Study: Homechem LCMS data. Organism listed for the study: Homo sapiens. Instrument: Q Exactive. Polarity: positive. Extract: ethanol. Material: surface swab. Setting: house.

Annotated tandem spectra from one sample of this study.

{"id": "F1", "pepmass": 539.3574, "z": "1+", "rt_sec": 292, "peak_list": [[79.0544, 29, "C6H7+"], [81.0700, 46, "C6H9+"], [83.0856, 39, "C6H11+"], [93.0699, 39, "C7H9+"], [95.0855, 24, "C7H11+"], [97.1012, 72, "C7H13+"], [107.0855, 51, "C8H11+"], [109.1011, 30, "C8H13+"], [111.0807, 25, "C7H11O+"], [125.0960, 89], [139.0754, 26, "C8H11O2+"], [153.0910, 53, "C9H13O2+"], [189.1119, 41, "C9H17O4+"], [227.1275, 100, "C12H19O4+"], [245.1382, 24, "C12H21O5+"], [277.2159, 55, "C18H29O2+"], [521.3441, 28], [539.3521, 23, "precursor"]]}
ID: Ion formula probably C30H51O8+. Confidence 0.88.

{"id": "F2", "pepmass": 221.1326, "z": "1+", "rt_sec": 335, "peak_list": [[81.0700, 5, "C6H9+"], [91.0542, 50, "C7H7+"], [95.0856, 4, "C7H11+"], [105.0698, 19, "C8H9+"], [109.1012, 3], [119.0855, 4, "C9H11+"], [121.1009, 4], [128.0620, 8], [133.1007, 5], [143.0855, 100, "C11H11+ (C6H6 lost)"], [147.1165, 4], [192.0933, 3], [203.1794, 7], [221.1326, 66, "precursor"]]}
ID: Ion formula probably C17H17+. Confidence 0.88.

{"id": "F3", "pepmass": 752.5178, "z": "1+", "rt_sec": 358, "peak_list": [[87.0441, 33, "C4H7O2+"], [89.0597, 100, "C4H9O2+"], [93.0699, 9, "C7H9+"], [121.0651, 29, "C8H9O+"], [131.0702, 11, "C6H11O3+"], [133.0859, 75], [147.0801, 22, "C10H11O+"], [149.0960, 15, "C10H13O+"], [165.0909, 17, "C10H13O2+"], [175.0966, 8, "C8H15O4+"], [177.1120, 21, "C8H17O4+"], [184.0733, 16, "C9H12O4+•"], [191.1071, 12, "C12H15O2+"], [233.1902, 31, "C16H25O+"], [259.2060, 10, "C18H27O+"], [277.2160, 50, "C18H29O2+"], [321.2422, 11, "C20H33O3+"], [735.4881, 20, "C38H71O13+ (NH3 lost)"]]}
ID: Ion C38H74NO13+, likely [M+NH4]+ of C38H70O13; structure open. Confidence 0.94.
Candidates for C38H70O13 [M+NH4]+, with the chance of each: 48% CC(C)(C)CC(C)(C)c1ccc(OCCOCCOCCOCCOCCOCCOCCOCCOCCOCCOCCOCCO)cc1; 12% CCCCCCCCc1ccc(OCCOCCOCCOCCOCCOCCOCCOCCOCCOCCOCCOCCO)cc1; 40% none of these

{"id": "F4", "pepmass": 247.2055, "z": "1+", "rt_sec": 411, "peak_list": [[81.0701, 15, "C6H9+"], [93.0700, 12, "C7H9+"], [95.0857, 21, "C7H11+"], [105.0703, 11, "C8H9+"], [107.0856, 23, "C8H11+"], [109.1010, 16, "C8H13+"], [119.0855, 20, "C9H11+"], [121.1011, 12], [124.0872, 30], [133.1010, 14], [145.1012, 13, "C11H13+"], [149.1324, 13, "C11H17+ (C6H10O lost)"], [159.1171, 13, "C12H15+ (C5H12O lost)"], [161.1327, 13, "C12H17+ (C5H10O lost)"], [173.1322, 24, "C13H17+ (C4H10O lost)"], [187.1483, 15, "C14H19+ (C3H8O lost)"], [229.1954, 49, "C17H25+ (H2O lost)"], [247.2059, 100, "precursor"]]}
ID: The ion is C17H27O+. Confidence 1.00.

{"id": "F5", "pepmass": 724.4648, "z": "1+", "rt_sec": 431, "peak_list": [[105.0335, 13, "C7H5O+"], [121.0645, 4, "C8H9O+"], [149.0597, 100, "C9H9O2+"], [193.1218, 3], [233.1895, 6, "C16H25O+"], [277.2158, 6, "C18H29O2+"], [724.4596, 13, "precursor"]]}
ID: Ion C39H66NO11+, likely [M+NH4]+ of C39H62O11; structure open. Class: Benzene and substituted derivatives. Confidence 0.96.
Candidates for C39H62O11 [M+NH4]+, with the chance of each: 43% CCCCCCCCc1ccc(OCCOCCOCCOCCOCCOCCOCCOCCOCCOC(=O)c2ccccc2)cc1; 8% CC(C)(C)CC(C)(C)c1ccc(OCCOCCOCCOCCOCCOCCOCCOCCOCCOC(=O)c2ccccc2)cc1 (in silico); 49% none of these

{"id": "F6", "pepmass": 368.3164, "z": "1+", "rt_sec": 473, "peak_list": [[81.0701, 12, "C6H9+"], [83.0856, 10, "C6H11+"], [95.0855, 11, "C7H11+"], [97.1011, 6, "C7H13+"], [109.1012, 9, "C8H13+"], [121.1007, 5], [123.1170, 6, "C9H15+"], [128.1432, 3], [133.1012, 5], [142.1589, 14, "C9H20N+"], [154.1229, 11, "C9H16NO+"], [161.1327, 4, "C12H17+"], [200.1633, 5], [245.2276, 12], [263.2366, 7, "C18H31O+"], [280.2639, 36, "C18H34NO+ (C4H8O2 lost)"], [326.3048, 100, "C20H40NO2+ (C2H2O lost)"], [368.3159, 71, "precursor"]]}
ID: Ion formula probably C22H42NO3+. Confidence 0.81.

{"id": "F7", "pepmass": 383.3156, "z": "1+", "rt_sec": 505, "peak_list": [[79.0544, 14, "C6H7+"], [81.0333, 8, "C5H5O+"], [81.0700, 100, "C6H9+"], [83.0855, 13, "C6H11+"], [85.0651, 5, "C5H9O+"], [85.1013, 24, "C6H13+"], [91.9815, 6], [95.0855, 32, "C7H11+"], [97.0647, 21, "C6H9O+"], [109.0647, 56, "C7H9O+"], [109.1013, 22, "C8H13+"], [127.0753, 15, "C7H11O2+"], [138.0893, 6], [187.9188, 6], [239.2373, 9, "C16H31O+"], [298.0779, 6]]}
ID: Ion formula probably C23H43O4+. Confidence 0.72.
